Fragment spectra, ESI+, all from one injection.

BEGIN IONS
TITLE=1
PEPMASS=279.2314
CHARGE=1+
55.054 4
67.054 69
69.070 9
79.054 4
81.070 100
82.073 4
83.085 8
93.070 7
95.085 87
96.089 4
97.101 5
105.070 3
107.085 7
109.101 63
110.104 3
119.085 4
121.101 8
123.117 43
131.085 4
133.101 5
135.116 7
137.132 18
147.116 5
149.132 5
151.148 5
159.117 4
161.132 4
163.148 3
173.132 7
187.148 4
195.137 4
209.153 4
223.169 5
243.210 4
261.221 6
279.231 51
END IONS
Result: The ion is C18H31O2+. Likely class: Fatty Acyls. (p = 1.00). It comes off at 6.3 min.
Assigned peaks: 55.054 C4H7+; 67.054 C5H7+; 69.070 C5H9+; 79.054 C6H7+; 81.070 C6H9+; 83.085 C6H11+; 93.070 C7H9+; 95.085 C7H11+; 97.101 C7H13+; 107.085 C8H11+; 109.101 C8H13+; 119.085 C9H11+; 121.101 C9H13+; 123.117 C9H15+; 133.101 C10H13+; 135.116 C10H15+; 137.132 C10H17+; 147.116 C11H15+; 149.132 C11H17+; 151.148 C11H19+; 161.132 C12H17+; 209.153 C13H21O2+; 223.169 C14H23O2+; 261.221 C18H29O+; 279.231 C18H31O2+ precursor

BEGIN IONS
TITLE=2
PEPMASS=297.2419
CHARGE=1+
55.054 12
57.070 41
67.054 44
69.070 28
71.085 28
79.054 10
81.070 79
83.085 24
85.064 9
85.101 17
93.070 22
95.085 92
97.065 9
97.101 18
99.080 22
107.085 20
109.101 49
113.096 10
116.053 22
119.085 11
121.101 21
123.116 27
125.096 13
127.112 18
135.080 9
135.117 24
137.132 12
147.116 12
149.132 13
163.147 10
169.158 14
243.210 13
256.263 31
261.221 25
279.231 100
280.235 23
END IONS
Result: The ion is C18H33O3+. (p = 1.00). It comes off at 6.4 min.
Assigned peaks: 55.054 C4H7+; 57.070 C4H9+; 67.054 C5H7+; 69.070 C5H9+; 71.085 C5H11+; 79.054 C6H7+; 81.070 C6H9+; 83.085 C6H11+; 85.064 C5H9O+; 85.101 C6H13+; 93.070 C7H9+; 95.085 C7H11+; 97.065 C6H9O+; 97.101 C7H13+; 99.080 C6H11O+; 107.085 C8H11+; 109.101 C8H13+; 113.096 C7H13O+; 119.085 C9H11+; 121.101 C9H13+; 123.116 C9H15+; 125.096 C8H13O+; 127.112 C8H15O+; 135.080 C9H11O+; 135.117 C10H15+; 137.132 C10H17+; 147.116 C11H15+; 149.132 C11H17+; 163.147 C12H19+; 169.158 C11H21O+; 243.210 C18H27+; 261.221 C18H29O+; 279.231 C18H31O2+

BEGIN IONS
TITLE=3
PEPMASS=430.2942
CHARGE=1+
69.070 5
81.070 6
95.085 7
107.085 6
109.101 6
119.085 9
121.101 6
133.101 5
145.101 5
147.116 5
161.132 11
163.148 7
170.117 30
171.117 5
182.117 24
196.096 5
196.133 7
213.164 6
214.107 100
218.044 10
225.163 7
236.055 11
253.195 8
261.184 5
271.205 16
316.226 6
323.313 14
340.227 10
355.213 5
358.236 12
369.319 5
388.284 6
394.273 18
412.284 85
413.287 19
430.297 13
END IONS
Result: [M+H]+ of C26H39NO4; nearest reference CCC(C)c1c(O)c(C(=O)C2C3C(C)CC(C)CC3C=CC2C2(C)OC2C)c(O)n1C, or a close isomer. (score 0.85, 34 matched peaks). It comes off at 6.2 min.
Assigned peaks: 69.070 C5H9+; 81.070 C6H9+; 95.085 C7H11+; 107.085 C8H11+; 109.101 C8H13+; 119.085 C9H11+; 121.101 C9H13+; 145.101 C11H13+; 147.116 C11H15+; 161.132 C12H17+; 163.148 C12H19+; 170.117 C9H16NO2+; 171.117 C13H15+; 182.117 C10H16NO2+; 196.096 C10H14NO3+; 196.133 C11H18NO2+; 213.164 C16H21+; 214.107 C10H16NO4+; 225.163 C17H21+; 261.184 C17H25O2+; 316.226 C20H30NO2+; 340.227 C22H30NO2+; 358.236 C22H32NO3+; 388.284 C24H38NO3+; 394.273 C26H36NO2+; 412.284 C26H38NO3+; 430.297 C26H40NO4+ precursor

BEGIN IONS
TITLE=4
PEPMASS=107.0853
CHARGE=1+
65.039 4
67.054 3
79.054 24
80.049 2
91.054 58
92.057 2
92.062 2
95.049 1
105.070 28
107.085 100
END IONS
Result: The ion is C8H11+. (p = 1.00). It comes off at 6.2 min.
Assigned peaks: 65.039 C5H5+; 67.054 C5H7+; 79.054 C6H7+; 91.054 C7H7+; 107.085 C8H11+ precursor

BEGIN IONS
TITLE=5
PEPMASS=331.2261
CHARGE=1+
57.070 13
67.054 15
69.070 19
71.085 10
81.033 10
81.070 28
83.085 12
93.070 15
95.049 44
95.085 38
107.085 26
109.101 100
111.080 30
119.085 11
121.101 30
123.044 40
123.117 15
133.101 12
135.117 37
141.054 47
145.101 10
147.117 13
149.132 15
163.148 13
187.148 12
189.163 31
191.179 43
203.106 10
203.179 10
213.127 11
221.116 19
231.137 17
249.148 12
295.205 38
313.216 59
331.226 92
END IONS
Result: The ion is C21H31O3+. Likely class: Prenol lipids. (p = 1.00). It comes off at 6.2 min.
Assigned peaks: 57.070 C4H9+; 67.054 C5H7+; 69.070 C5H9+; 71.085 C5H11+; 81.033 C5H5O+; 81.070 C6H9+; 83.085 C6H11+; 93.070 C7H9+; 95.049 C6H7O+; 95.085 C7H11+; 107.085 C8H11+; 109.101 C8H13+; 111.080 C7H11O+; 119.085 C9H11+; 121.101 C9H13+; 123.044 C7H7O2+; 123.117 C9H15+; 133.101 C10H13+; 135.117 C10H15+; 141.054 C7H9O3+; 145.101 C11H13+; 147.117 C11H15+; 149.132 C11H17+; 163.148 C12H19+; 187.148 C14H19+; 189.163 C14H21+; 191.179 C14H23+; 203.106 C13H15O2+; 203.179 C15H23+; 213.127 C15H17O+; 221.116 C13H17O3+; 231.137 C15H19O2+; 249.148 C15H21O3+; 295.205 C21H27O+; 313.216 C21H29O2+; 331.226 C21H31O3+ precursor

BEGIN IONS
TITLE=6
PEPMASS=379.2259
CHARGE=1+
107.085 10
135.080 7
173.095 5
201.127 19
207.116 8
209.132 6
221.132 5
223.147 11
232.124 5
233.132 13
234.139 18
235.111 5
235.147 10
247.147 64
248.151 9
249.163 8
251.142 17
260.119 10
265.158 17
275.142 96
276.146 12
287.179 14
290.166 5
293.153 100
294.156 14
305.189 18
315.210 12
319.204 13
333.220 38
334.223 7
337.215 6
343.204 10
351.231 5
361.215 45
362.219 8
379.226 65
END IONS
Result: The ion is C25H31O3+. (p = 1.00). It comes off at 6.2 min.
Assigned peaks: 107.085 C8H11+; 135.080 C9H11O+; 173.095 C12H13O+; 201.127 C14H17O+; 207.116 C16H15+; 209.132 C16H17+; 221.132 C17H17+; 223.147 C17H19+; 233.132 C18H17+; 234.139 C18H18+•; 235.111 C17H15O+; 235.147 C18H19+; 247.147 C19H19+; 249.163 C19H21+; 251.142 C18H19O+; 260.119 C19H16O+•; 265.158 C19H21O+; 275.142 C20H19O+; 287.179 C22H23+; 293.153 C20H21O2+; 305.189 C22H25O+; 315.210 C24H27+; 319.204 C23H27O+; 333.220 C24H29O+; 337.215 C23H29O2+; 343.204 C25H27O+; 351.231 C24H31O2+; 361.215 C25H29O2+; 379.226 C25H31O3+ precursor

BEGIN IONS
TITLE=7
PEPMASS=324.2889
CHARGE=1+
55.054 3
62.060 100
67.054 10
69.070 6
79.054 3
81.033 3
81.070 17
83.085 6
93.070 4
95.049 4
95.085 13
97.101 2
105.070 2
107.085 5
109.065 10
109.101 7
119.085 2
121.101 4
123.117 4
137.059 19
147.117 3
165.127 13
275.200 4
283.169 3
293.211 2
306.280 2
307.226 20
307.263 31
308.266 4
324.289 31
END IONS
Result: [M+H]+ of NAE 18:2, C20H37NO2 (rule-based lipid annotation). The chain is known only by its carbons and double bonds. It comes off at 6.6 min.
Assigned peaks: 62.060 C2H8NO+; 67.054 C5H7+; 69.070 C5H9+; 81.070 C6H9+; 83.085 C6H11+; 93.070 C7H9+; 95.085 C7H11+; 107.085 C8H11+; 109.065 C7H9O+; 109.101 C8H13+; 137.059 C8H9O2+; 165.127 C11H17O+; 307.263 C20H35O2+; 324.289 C20H38NO2+ precursor

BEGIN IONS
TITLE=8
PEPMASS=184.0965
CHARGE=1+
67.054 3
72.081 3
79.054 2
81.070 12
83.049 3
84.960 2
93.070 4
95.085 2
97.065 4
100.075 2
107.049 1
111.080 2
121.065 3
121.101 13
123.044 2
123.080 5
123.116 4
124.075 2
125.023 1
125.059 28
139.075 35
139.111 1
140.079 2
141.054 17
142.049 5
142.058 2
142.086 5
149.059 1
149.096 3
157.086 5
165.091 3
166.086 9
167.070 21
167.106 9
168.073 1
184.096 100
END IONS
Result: Likely formula C9H13NO3 ([M+H]+, ion C9H14NO3+). (p = 0.92). It comes off at 6.3 min.
Assigned peaks: 67.054 C5H7+; 72.081 C4H10N+; 79.054 C6H7+; 81.070 C6H9+; 83.049 C5H7O+; 93.070 C7H9+; 95.085 C7H11+; 97.065 C6H9O+; 100.075 C5H10NO+; 111.080 C7H11O+; 121.065 C8H9O+; 123.044 C7H7O2+; 123.080 C8H11O+; 124.075 C7H10NO+; 125.023 C6H5O3+; 125.059 C7H9O2+; 139.075 C8H11O2+; 141.054 C7H9O3+; 142.049 C6H8NO3+; 142.086 C7H12NO2+; 157.086 C8H13O3+; 166.086 C9H12NO2+; 167.070 C9H11O3+; 184.096 C9H14NO3+ precursor
Structure candidates for C9H13NO3 [M+H]+, most likely first: 3-Aipta, CC(=O)C1=C(O)C(C(C)C)NC1=O, p=0.20; not listed, p=0.80

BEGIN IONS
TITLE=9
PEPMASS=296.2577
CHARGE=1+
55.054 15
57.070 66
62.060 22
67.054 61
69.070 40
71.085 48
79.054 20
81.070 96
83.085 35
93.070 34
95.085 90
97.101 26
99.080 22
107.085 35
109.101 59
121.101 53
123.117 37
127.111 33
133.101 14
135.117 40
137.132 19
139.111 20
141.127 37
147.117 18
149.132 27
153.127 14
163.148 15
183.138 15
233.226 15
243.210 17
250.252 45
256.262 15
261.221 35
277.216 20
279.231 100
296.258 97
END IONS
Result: The ion is C18H34NO2+. (p = 1.00). It comes off at 6.4 min.
Assigned peaks: 55.054 C4H7+; 57.070 C4H9+; 62.060 C2H8NO+; 67.054 C5H7+; 69.070 C5H9+; 71.085 C5H11+; 79.054 C6H7+; 81.070 C6H9+; 83.085 C6H11+; 93.070 C7H9+; 95.085 C7H11+; 97.101 C7H13+; 99.080 C6H11O+; 107.085 C8H11+; 109.101 C8H13+; 121.101 C9H13+; 123.117 C9H15+; 127.111 C8H15O+; 133.101 C10H13+; 135.117 C10H15+; 137.132 C10H17+; 139.111 C9H15O+; 141.127 C9H17O+; 147.117 C11H15+; 149.132 C11H17+; 153.127 C10H17O+; 163.148 C12H19+; 183.138 C11H19O2+; 233.226 C17H29+; 243.210 C18H27+; 250.252 C17H32N+; 261.221 C18H29O+; 279.231 C18H31O2+; 296.258 C18H34NO2+ precursor

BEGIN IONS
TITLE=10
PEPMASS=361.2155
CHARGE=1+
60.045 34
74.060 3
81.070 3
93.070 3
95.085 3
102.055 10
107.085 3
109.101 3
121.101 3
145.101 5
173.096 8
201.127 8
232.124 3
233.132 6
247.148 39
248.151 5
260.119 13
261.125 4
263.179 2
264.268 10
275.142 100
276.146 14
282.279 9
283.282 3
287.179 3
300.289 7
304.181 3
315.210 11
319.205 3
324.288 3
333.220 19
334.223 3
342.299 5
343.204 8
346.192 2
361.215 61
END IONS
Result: The ion is C25H29O2+. (p = 0.96). It comes off at 6.2 min.
Assigned peaks: 145.101 C11H13+; 173.096 C12H13O+; 201.127 C14H17O+; 233.132 C18H17+; 247.148 C19H19+; 260.119 C19H16O+•; 275.142 C20H19O+; 315.210 C24H27+; 333.220 C24H29O+; 361.215 C25H29O2+ precursor

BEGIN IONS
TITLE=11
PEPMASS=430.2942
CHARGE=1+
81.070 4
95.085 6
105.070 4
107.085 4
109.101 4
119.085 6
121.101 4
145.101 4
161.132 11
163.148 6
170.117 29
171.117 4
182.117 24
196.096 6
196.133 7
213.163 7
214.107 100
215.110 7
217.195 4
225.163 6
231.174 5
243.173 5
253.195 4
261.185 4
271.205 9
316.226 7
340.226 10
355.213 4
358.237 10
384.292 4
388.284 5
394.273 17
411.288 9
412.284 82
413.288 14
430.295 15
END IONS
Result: C26H39NO4, [M+H]+, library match (level 2). SMILES CCC(C)c1c(O)c(C(=O)C2C3C(C)CC(C)CC3C=CC2C2(C)OC2C)c(O)n1C. It comes off at 6.6 min.
Assigned peaks: 81.070 C6H9+; 95.085 C7H11+; 105.070 C8H9+; 107.085 C8H11+; 109.101 C8H13+; 119.085 C9H11+; 121.101 C9H13+; 145.101 C11H13+; 161.132 C12H17+; 163.148 C12H19+; 170.117 C9H16NO2+ from *c1c(O)c(C(C)CC)n(C)c1O; 171.117 C13H15+; 182.117 C10H16NO2+; 196.096 C10H14NO3+ from *C(=O)c1c(O)c(C(C)CC)n(C)c1O; 196.133 C11H18NO2+; 213.163 C16H21+; 214.107 C10H16NO4+; 217.195 C16H25+; 225.163 C17H21+; 231.174 C16H23O+; 243.173 C17H23O+; 261.185 C17H25O2+ from *C(=O)C1C2C(C)CC(C)CC2C=CC1C1(C)OC1C; 316.226 C20H30NO2+; 340.226 C22H30NO2+; 358.237 C22H32NO3+ from *C1C=CC2CC(C)CC(C)C2C1C(=O)c1c(O)c(C(C)CC)n(C)c1O; 388.284 C24H38NO3+; 394.273 C26H36NO2+; 412.284 C26H38NO3+; 430.295 C26H40NO4+ precursor

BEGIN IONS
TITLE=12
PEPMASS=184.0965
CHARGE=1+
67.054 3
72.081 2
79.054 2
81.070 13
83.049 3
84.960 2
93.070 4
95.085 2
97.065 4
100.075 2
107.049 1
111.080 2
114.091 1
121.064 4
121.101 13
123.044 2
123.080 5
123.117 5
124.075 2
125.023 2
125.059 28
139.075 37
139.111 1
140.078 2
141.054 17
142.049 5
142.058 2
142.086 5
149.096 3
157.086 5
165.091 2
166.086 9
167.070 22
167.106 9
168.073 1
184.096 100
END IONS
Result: Likely formula C9H13NO3 ([M+H]+, ion C9H14NO3+). (p = 0.93). It comes off at 6.5 min.
Assigned peaks: 67.054 C5H7+; 72.081 C4H10N+; 79.054 C6H7+; 81.070 C6H9+; 83.049 C5H7O+; 93.070 C7H9+; 95.085 C7H11+; 97.065 C6H9O+; 100.075 C5H10NO+; 111.080 C7H11O+; 121.064 C8H9O+; 123.044 C7H7O2+; 123.080 C8H11O+; 124.075 C7H10NO+; 125.023 C6H5O3+; 125.059 C7H9O2+; 139.075 C8H11O2+; 141.054 C7H9O3+; 142.049 C6H8NO3+; 142.086 C7H12NO2+; 157.086 C8H13O3+; 166.086 C9H12NO2+; 167.070 C9H11O3+; 184.096 C9H14NO3+ precursor
Structure candidates for C9H13NO3 [M+H]+, most likely first: 3-Aipta, CC(=O)C1=C(O)C(C(C)C)NC1=O, p=0.20; not listed, p=0.80

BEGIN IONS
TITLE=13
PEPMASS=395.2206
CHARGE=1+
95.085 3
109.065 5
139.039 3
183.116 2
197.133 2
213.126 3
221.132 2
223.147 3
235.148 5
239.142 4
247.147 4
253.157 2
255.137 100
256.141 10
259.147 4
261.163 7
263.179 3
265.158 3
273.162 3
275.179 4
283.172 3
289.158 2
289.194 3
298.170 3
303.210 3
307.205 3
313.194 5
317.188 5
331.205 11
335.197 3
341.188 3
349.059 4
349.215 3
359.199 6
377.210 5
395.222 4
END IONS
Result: The ion is C25H31O4+. (p = 0.99). It comes off at 6.4 min.
Assigned peaks: 109.065 C7H9O+; 235.148 C18H19+; 255.137 C17H19O2+; 259.147 C20H19+; 261.163 C20H21+; 275.179 C21H23+; 313.194 C24H25+; 331.205 C24H27O+; 359.199 C25H27O2+; 377.210 C25H29O3+; 395.222 C25H31O4+ precursor

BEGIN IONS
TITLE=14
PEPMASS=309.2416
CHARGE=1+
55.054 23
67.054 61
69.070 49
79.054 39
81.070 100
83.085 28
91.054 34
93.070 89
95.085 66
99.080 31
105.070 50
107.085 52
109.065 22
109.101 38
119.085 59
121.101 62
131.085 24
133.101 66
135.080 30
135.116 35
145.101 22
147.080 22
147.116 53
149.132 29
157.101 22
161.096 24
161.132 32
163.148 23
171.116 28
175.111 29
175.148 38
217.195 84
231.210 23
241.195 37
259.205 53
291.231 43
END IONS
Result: Level 3: related to FA 20:3, with +O -CH2 (+1.9793 Da). 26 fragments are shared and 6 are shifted. That gives C19H32O3 ([M+H]+). Treat the relationship as a lead only. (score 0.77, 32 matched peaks). It comes off at 6.3 min.
Assigned peaks: 55.054 C4H7+; 67.054 C5H7+; 69.070 C5H9+; 79.054 C6H7+; 81.070 C6H9+; 83.085 C6H11+; 91.054 C7H7+; 93.070 C7H9+; 95.085 C7H11+; 99.080 C6H11O+; 105.070 C8H9+; 107.085 C8H11+; 109.065 C7H9O+; 109.101 C8H13+; 119.085 C9H11+; 121.101 C9H13+; 131.085 C10H11+; 133.101 C10H13+; 135.080 C9H11O+; 135.116 C10H15+; 145.101 C11H13+; 147.080 C10H11O+; 147.116 C11H15+; 149.132 C11H17+; 161.096 C11H13O+; 175.148 C13H19+; 291.231 C19H31O2+

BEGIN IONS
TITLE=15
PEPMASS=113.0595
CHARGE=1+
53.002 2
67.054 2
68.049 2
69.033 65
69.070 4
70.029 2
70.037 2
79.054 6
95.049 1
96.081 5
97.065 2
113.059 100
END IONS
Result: The ion is C6H9O2+. Possibly formed in the source. (p = 1.00). It comes off at 6.2 min.
Assigned peaks: 69.033 C4H5O+; 69.070 C5H9+; 113.059 C6H9O2+ precursor

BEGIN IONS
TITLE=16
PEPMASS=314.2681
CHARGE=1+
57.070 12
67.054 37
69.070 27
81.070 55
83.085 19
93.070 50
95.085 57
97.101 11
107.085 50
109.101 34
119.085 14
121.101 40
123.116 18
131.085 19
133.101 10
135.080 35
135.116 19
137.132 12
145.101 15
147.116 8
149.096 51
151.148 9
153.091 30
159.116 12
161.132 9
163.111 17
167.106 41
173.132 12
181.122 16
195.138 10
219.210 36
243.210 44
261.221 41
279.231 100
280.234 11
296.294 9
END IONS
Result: The ion is C18H36NO3+. (p = 1.00). It comes off at 6.5 min.
Assigned peaks: 57.070 C4H9+; 67.054 C5H7+; 69.070 C5H9+; 81.070 C6H9+; 83.085 C6H11+; 93.070 C7H9+; 95.085 C7H11+; 97.101 C7H13+; 107.085 C8H11+; 109.101 C8H13+; 119.085 C9H11+; 121.101 C9H13+; 123.116 C9H15+; 131.085 C10H11+; 133.101 C10H13+; 135.080 C9H11O+; 135.116 C10H15+; 137.132 C10H17+; 145.101 C11H13+; 147.116 C11H15+; 149.096 C10H13O+; 151.148 C11H19+; 153.091 C9H13O2+; 159.116 C12H15+; 161.132 C12H17+; 163.111 C11H15O+; 167.106 C10H15O2+; 219.210 C16H27+; 243.210 C18H27+; 261.221 C18H29O+; 279.231 C18H31O2+

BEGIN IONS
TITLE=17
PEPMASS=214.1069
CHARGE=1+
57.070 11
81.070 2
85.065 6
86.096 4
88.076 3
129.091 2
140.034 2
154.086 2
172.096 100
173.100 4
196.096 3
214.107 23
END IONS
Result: The ion is C10H16NO4+. (p = 1.00). It comes off at 6.4 min.
Assigned peaks: 57.070 C4H9+; 85.065 C5H9O+; 86.096 C5H12N+; 172.096 C8H14NO3+; 214.107 C10H16NO4+ precursor

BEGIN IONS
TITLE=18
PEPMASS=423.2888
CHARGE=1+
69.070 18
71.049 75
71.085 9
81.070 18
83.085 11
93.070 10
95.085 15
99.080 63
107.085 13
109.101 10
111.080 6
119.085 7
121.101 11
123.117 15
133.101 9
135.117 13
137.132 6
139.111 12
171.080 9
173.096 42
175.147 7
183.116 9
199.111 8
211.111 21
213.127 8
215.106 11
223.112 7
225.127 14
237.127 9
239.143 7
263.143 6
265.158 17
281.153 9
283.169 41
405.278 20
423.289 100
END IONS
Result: The ion is C28H39O3+. Likely class: Steroids and steroid derivatives. (p = 0.98). It comes off at 6.6 min.
Assigned peaks: 69.070 C5H9+; 71.049 C4H7O+; 71.085 C5H11+; 81.070 C6H9+; 83.085 C6H11+; 93.070 C7H9+; 95.085 C7H11+; 99.080 C6H11O+; 107.085 C8H11+; 109.101 C8H13+; 111.080 C7H11O+; 119.085 C9H11+; 121.101 C9H13+; 123.117 C9H15+; 133.101 C10H13+; 135.117 C10H15+; 137.132 C10H17+; 139.111 C9H15O+; 171.080 C12H11O+; 173.096 C12H13O+; 175.147 C13H19+; 183.116 C14H15+; 199.111 C14H15O+; 211.111 C15H15O+; 213.127 C15H17O+; 215.106 C14H15O2+; 223.112 C16H15O+; 225.127 C16H17O+; 237.127 C17H17O+; 239.143 C17H19O+; 263.143 C19H19O+; 265.158 C19H21O+; 281.153 C19H21O2+; 283.169 C19H23O2+; 405.278 C28H37O2+; 423.289 C28H39O3+ precursor

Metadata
Sample origin: Alternaria
Mass spectrometer: Q Exactive
Study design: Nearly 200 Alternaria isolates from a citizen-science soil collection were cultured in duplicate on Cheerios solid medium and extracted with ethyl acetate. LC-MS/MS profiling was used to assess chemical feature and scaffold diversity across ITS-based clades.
Material: fungal culture extract
Method: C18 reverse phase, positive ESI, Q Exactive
Extract: ethyl acetate
Time: 3 weeks
Title: Chemical and Genetic Fungal Diversity
Repository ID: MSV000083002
